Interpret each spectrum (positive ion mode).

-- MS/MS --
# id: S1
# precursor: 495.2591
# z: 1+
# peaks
495.2591 -> 999 "C25H36N4NaO5+ precursor"
382.1741 -> 513 "C19H25N3NaO4+ (C6H11NO lost)"
285.1206 -> 316
267.1103 -> 28 "C14H16N2NaO2+"
251.1346 -> 32 "C8H19N4O5+"
198.0526 -> 45 "C10H9NNaO2+"
188.0681 -> 56 "C9H11NNaO2+"
138.0527 -> 69 "C5H9NNaO2+"
120.0809 -> 24 "C8H10N+"
110.0715 -> 28 "C5H8N3+"
86.0966 -> 29 "C5H12N+"
ID: Ion C25H36N4NaO5+, likely [M+Na]+ of C25H36N4O5; structure open. (p = 0.99). RT = 2.7 min.
Ranked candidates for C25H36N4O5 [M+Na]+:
- CCC(C)C(NC(=O)C1CCCN1C(=O)C(Cc1ccccc1)NC(=O)C1CCCN1)C(=O)O (in silico): 0.17
- CC(C)CC(NC(=O)C1CCCN1C(=O)C(Cc1ccccc1)NC(=O)C1CCCN1)C(=O)O (in silico): 0.05
- not listed: 0.78

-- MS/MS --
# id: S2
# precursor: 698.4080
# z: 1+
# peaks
698.4084 -> 997 "C32H56N7O10+ precursor"
567.3132 -> 259 "C26H43N6O8+ (C6H13NO2 lost)"
438.2704 -> 262
360.1925 -> 340
339.2026 -> 362
325.1871 -> 233
263.1389 -> 217 "C14H19N2O3+"
226.1187 -> 999 "C10H16N3O3+"
197.1286 -> 410 "C10H17N2O2+"
169.1338 -> 254 "C9H17N2O+"
115.0865 -> 257 "C5H11N2O+"
101.0710 -> 598 "C4H9N2O+"
86.0965 -> 231 "C5H12N+"
84.0445 -> 320 "C4H6NO+"
ID: Ion C32H56N7O10+, likely [M+H]+ of C32H55N7O10; structure open. (p = 0.97). RT = 2.7 min

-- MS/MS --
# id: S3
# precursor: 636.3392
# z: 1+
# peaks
493.2807 -> 32
376.1868 -> 365 "C19H26N3O5+"
358.2126 -> 60 "C20H28N3O3+"
279.1338 -> 91 "C14H19N2O4+"
261.1589 -> 105
261.1233 -> 755 "C14H17N2O3+"
233.1633 -> 168 "C12H19N5+•"
233.1286 -> 999 "C13H17N2O2+"
136.0757 -> 159 "C8H10NO+"
120.0808 -> 224 "C8H10N+"
116.0706 -> 179 "C5H10NO2+"
86.0965 -> 92 "C5H12N+"
ID: Ion C34H46N5O7+, likely [M+H]+ of C34H45N5O7; structure open. (p = 1.00). RT = 2.7 min.
Ranked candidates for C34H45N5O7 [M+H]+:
- CC(C)CC(NC(=O)C(N)Cc1ccccc1)C(=O)N1CCCC1C(=O)NC(Cc1ccc(O)cc1)C(=O)N1CCCC1C(=O)O (in silico): 0.06
- CCC(C)C(NC(=O)C(N)Cc1ccccc1)C(=O)N1CCCC1C(=O)NC(Cc1ccc(O)cc1)C(=O)N1CCCC1C(=O)O (in silico): 0.05
- not listed: 0.89

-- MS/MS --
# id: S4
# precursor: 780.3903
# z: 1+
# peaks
780.3912 -> 999 "C37H55N7NaO10+ precursor"
681.3227 -> 368
635.3170 -> 50
552.2779 -> 122
455.2275 -> 48
409.2216 -> 109
382.1726 -> 11
321.9739 -> 11
86.0966 -> 19 "C5H12N+"
ID: Ion C37H55N7NaO10+, likely [M+Na]+ of C37H55N7O10; structure open. Class: Carboxylic acids and derivatives. (p = 0.98). RT = 2.7 min.
Ranked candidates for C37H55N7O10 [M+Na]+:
- CC(NC(=O)C(N)C(C)C)C(=O)N1CCCC1C(=O)NC(Cc1ccccc1)C(=O)N1CCCC1C(=O)NC(CCC(=O)O)C(=O)NC(C(=O)O)C(C)C (in silico): 0.21
- not listed: 0.79

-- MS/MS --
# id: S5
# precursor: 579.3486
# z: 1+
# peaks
579.3502 -> 999 "C26H48N6NaO7+ precursor"
466.2642 -> 447
466.1991 -> 17
456.3179 -> 18
409.2454 -> 32
363.2374 -> 190
326.2069 -> 131 "C16H28N3O4+"
296.1586 -> 35 "C12H23N3NaO4+"
229.1549 -> 64 "C11H21N2O3+"
129.1024 -> 32 "C6H13N2O+"
110.0714 -> 19 "C5H8N3+"
86.0965 -> 79 "C5H12N+"
84.0810 -> 45 "C5H10N+"
ID: Ion C26H48N6NaO7+, likely [M+Na]+ of C26H48N6O7; structure open. This ion alone may not settle the call. (p = 0.92). RT = 2.8 min

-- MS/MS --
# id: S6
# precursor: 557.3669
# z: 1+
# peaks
369.2508 -> 145 "C18H33N4O4+ (C8H16N2O3 lost)"
341.2555 -> 172 "C17H33N4O3+"
313.1859 -> 109 "C14H25N4O4+"
302.2073 -> 148 "C14H28N3O4+"
256.1655 -> 854 "C12H22N3O3+"
242.1500 -> 80 "C11H20N3O3+"
229.1546 -> 73 "C11H21N2O3+"
211.1443 -> 58 "C11H19N2O2+"
189.1235 -> 130 "C8H17N2O3+"
185.1286 -> 999 "C9H17N2O2+"
171.1131 -> 85 "C8H15N2O2+"
157.1337 -> 865 "C8H17N2O+"
143.1179 -> 83 "C7H15N2O+"
86.0965 -> 721 "C5H12N+"
ID: Ion C26H49N6O7+, likely [M+H]+ of C26H48N6O7; structure open. (p = 0.99). RT = 2.8 min

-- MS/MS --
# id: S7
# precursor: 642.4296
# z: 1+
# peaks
642.4304 -> 999 "C29H56N9O7+ precursor"
384.2607 -> 39 "C18H34N5O4+"
355.2343 -> 69 "C17H31N4O4+"
271.1762 -> 58 "C12H23N4O3+"
242.1500 -> 290 "C11H20N3O3+"
225.1236 -> 75 "C11H17N2O3+"
214.1552 -> 31 "C10H20N3O2+"
199.1805 -> 56 "C11H23N2O+"
175.1190 -> 179 "C6H15N4O2+"
158.0926 -> 62 "C6H12N3O2+"
156.1134 -> 44 "C7H14N3O+"
131.1179 -> 147 "C6H15N2O+"
116.0706 -> 34 "C5H10NO2+"
86.0965 -> 387 "C5H12N+"
ID: Ion C29H56N9O7+, likely [M+H]+ of C29H55N9O7; structure open. (p = 0.99). RT = 2.8 min

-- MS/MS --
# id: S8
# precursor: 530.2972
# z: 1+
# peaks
376.2234 -> 50 "C20H30N3O4+ (C7H10N2O2 lost)"
302.1493 -> 55 "C16H20N3O3+"
284.1389 -> 38
229.1547 -> 999 "C11H21N2O3+"
217.1336 -> 36
183.1492 -> 38
155.0815 -> 305 "C7H11N2O2+"
127.0866 -> 282 "C6H11N2O+"
120.0808 -> 106 "C8H10N+"
ID: Ion C27H40N5O6+, likely [M+H]+ of C27H39N5O6; structure open. Class: Polypeptides. (p = 0.98). RT = 2.8 min.
Ranked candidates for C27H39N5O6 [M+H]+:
- CCC(C)C(NC(=O)C1CCCN1C(=O)C(Cc1ccccc1)NC(=O)C1CCCN1C(=O)CN)C(=O)O: 0.49
- CC(C)CC(NC(=O)C1CCCN1C(=O)C(Cc1ccccc1)NC(=O)C1CCCN1C(=O)CN)C(=O)O: 0.21
- not listed: 0.30

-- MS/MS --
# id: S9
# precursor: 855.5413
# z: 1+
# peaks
855.5415 -> 999 "C38H71N12O10+ precursor"
327.2021 -> 105
271.1760 -> 39 "C12H23N4O3+"
242.1497 -> 124 "C11H20N3O3+"
214.1187 -> 310 "C9H16N3O3+"
186.1237 -> 522 "C8H16N3O2+"
175.1190 -> 156 "C6H15N4O2+"
169.0972 -> 80 "C8H13N2O2+"
158.0926 -> 67 "C6H12N3O2+"
141.1023 -> 55 "C7H13N2O+"
131.1179 -> 40 "C6H15N2O+"
116.0704 -> 43 "C5H10NO2+"
101.0709 -> 39 "C4H9N2O+"
86.0965 -> 289 "C5H12N+"
ID: Ion C38H71N12O10+, likely [M+H]+ of C38H70N12O10; structure open. (p = 0.94). RT = 2.8 min

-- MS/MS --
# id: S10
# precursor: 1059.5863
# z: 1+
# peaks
530.2979 -> 285
376.2229 -> 66 "C20H30N3O4+"
302.1497 -> 70 "C16H20N3O3+"
229.1548 -> 999 "C11H21N2O3+"
183.1492 -> 31
155.0816 -> 210 "C7H11N2O2+"
127.0867 -> 132 "C6H11N2O+"
120.0808 -> 56 "C8H10N+"
ID: The ion is C54H79N10O12+. Class: Polypeptides. (p = 0.96). RT = 2.8 min.
Ranked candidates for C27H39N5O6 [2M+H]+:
- CCC(C)C(NC(=O)C1CCCN1C(=O)C(Cc1ccccc1)NC(=O)C1CCCN1C(=O)CN)C(=O)O: 0.30
- CC(C)CC(NC(=O)C1CCCN1C(=O)C(Cc1ccccc1)NC(=O)C1CCCN1C(=O)CN)C(=O)O: 0.21
- not listed: 0.49

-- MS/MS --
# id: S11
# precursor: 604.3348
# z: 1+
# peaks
376.2236 -> 65 "C20H30N3O4+"
263.1389 -> 999 "C14H19N2O3+"
229.1185 -> 146 "C10H17N2O4+"
211.1080 -> 40
201.1234 -> 235 "C9H17N2O3+"
183.1130 -> 64 "C9H15N2O2+"
86.0966 -> 156 "C5H12N+"
ID: Ion C30H46N5O8+, likely [M+H]+ of C30H45N5O8; structure open. (p = 0.99). RT = 2.9 min.
Ranked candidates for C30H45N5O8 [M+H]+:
- CC(C)CC(NC(=O)C(NC(=O)C(N)CCC(=O)O)C(C)C)C(=O)N1CCCC1C(=O)NC(Cc1ccccc1)C(=O)O (in silico): 0.14
- CCC(C)C(NC(=O)C(NC(=O)C(N)CCC(=O)O)C(C)C)C(=O)N1CCCC1C(=O)NC(Cc1ccccc1)C(=O)O (in silico): 0.07
- not listed: 0.79

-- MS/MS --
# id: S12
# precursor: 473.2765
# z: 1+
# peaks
473.2767 -> 999 "C25H37N4O5+ precursor"
376.2234 -> 288 "C20H30N3O4+ (C5H7NO lost)"
360.1923 -> 144 "C19H26N3O4+ (C6H11NO lost)"
342.1814 -> 62 "C19H24N3O3+ (C6H13NO2 lost)"
279.1701 -> 246 "C15H23N2O3+ (C10H14N2O2 lost)"
263.1377 -> 89
245.1285 -> 317 "C14H17N2O2+"
217.1338 -> 523 "C13H17N2O+"
195.1129 -> 100 "C10H15N2O2+"
167.1179 -> 58 "C9H15N2O+"
126.0550 -> 181 "C6H8NO2+"
120.0808 -> 478 "C8H10N+"
98.0601 -> 170 "C5H8NO+"
86.0966 -> 23 "C5H12N+"
ID: Ion C25H37N4O5+, likely [M+H]+ of C25H36N4O5; structure open. Class: Polypeptides. (p = 0.95). RT = 2.9 min.
Ranked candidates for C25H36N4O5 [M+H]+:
- CC(C)CC(NC(=O)C(Cc1ccccc1)NC(=O)C1CCCN1C(=O)C1CCCN1)C(=O)O (in silico): 0.16
- CCC(C)C(NC(=O)C(Cc1ccccc1)NC(=O)C1CCCN1C(=O)C1CCCN1)C(=O)O (in silico): 0.07
- not listed: 0.77

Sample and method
Source: Bacillus subtilis
Acquired on: Q-Exactive
Genotype: surfactin (srf) knockout
Project: SystemWide MS course MZmine-GNPS tutorial Test Data
